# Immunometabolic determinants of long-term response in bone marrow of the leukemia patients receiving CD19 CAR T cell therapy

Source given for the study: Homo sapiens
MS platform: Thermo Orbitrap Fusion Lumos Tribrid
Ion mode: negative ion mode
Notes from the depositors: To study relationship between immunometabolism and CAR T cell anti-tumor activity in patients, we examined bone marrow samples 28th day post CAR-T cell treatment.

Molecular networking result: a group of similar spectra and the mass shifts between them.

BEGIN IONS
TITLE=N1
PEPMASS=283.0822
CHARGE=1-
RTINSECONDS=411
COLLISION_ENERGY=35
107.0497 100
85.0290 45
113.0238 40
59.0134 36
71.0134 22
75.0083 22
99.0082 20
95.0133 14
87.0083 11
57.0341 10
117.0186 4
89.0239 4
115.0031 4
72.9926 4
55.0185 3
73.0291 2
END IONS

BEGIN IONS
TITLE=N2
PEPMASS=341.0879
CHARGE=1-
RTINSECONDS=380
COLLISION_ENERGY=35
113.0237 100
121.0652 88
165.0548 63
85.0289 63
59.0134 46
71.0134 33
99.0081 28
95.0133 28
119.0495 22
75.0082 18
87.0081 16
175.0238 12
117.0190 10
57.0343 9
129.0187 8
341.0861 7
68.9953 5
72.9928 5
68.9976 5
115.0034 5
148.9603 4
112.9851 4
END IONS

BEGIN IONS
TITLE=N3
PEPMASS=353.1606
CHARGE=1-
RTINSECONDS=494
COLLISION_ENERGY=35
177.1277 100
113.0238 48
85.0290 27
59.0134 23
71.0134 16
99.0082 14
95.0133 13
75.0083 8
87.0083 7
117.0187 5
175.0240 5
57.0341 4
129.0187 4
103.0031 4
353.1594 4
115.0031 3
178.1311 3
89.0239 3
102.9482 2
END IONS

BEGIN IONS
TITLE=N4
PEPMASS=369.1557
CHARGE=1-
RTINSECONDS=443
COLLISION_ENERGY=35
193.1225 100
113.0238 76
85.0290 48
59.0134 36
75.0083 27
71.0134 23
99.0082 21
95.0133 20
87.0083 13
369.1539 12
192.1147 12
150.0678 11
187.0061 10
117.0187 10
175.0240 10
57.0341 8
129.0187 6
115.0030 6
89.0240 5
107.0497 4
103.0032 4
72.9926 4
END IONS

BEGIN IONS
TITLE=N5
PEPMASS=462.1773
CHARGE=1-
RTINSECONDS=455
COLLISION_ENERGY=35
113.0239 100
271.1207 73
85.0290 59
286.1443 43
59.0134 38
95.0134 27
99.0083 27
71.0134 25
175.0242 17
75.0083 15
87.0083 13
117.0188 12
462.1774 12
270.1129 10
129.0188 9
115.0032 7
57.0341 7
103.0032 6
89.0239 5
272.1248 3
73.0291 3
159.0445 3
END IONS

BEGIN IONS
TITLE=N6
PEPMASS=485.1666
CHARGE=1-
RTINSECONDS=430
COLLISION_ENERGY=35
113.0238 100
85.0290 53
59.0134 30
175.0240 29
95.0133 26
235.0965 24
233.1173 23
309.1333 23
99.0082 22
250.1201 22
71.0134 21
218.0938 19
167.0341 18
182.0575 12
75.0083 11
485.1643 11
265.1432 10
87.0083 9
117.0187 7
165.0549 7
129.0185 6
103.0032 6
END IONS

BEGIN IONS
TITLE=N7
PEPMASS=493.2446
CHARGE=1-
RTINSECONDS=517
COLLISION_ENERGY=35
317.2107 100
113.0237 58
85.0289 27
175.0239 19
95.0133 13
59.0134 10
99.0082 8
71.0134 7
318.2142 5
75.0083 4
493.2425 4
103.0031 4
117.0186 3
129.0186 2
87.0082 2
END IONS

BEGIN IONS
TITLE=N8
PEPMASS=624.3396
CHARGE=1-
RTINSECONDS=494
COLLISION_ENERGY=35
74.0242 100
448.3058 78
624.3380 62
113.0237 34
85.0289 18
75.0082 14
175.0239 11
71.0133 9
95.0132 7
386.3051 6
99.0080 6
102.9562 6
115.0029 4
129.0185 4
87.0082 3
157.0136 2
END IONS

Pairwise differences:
N3 - N1: 70.0784 (+C5H10)
N4 - N1: 86.0735 (+C5H10O)
N7 - N1: 210.1624 (+C13H22O2)
N5 - N1: 179.0951 (+C10H13NO2)
N2 - N1: 58.0057 (+C2H2O2)
N6 - N3: 132.0060 (+C4H4O5)
N8 - N3: 271.1790 (+C14H25NO4)

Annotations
N1: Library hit: P-cresol glucuronide; C13H16O7; [M-H]-; c1(OC2OC(C(=O)O)C(O)C(O)C2O)ccc(C)cc1. A positional isomer or stereoisomer could give the same spectrum.
N3: Likely formula C18H26O7 ([M-H]-, ion C18H25O7-). (p = 0.98)
N4: Likely formula C18H26O8 ([M-H]-, ion C18H25O8-). Likely class: Organooxygen compounds.
N7: Likely formula C26H38O9 ([M-H]-, ion C26H37O9-).
N5: Likely formula C23H29NO9 ([M-H]-, ion C23H28NO9-).
N2: The ion is C15H17O9-. Likely class: Organooxygen compounds. (p = 1.00)
N6: Likely formula C22H30O12 ([M-H]-, ion C22H29O12-). (p = 0.99)
N8: Likely formula C32H51NO11 ([M-H]-, ion C32H50NO11-).
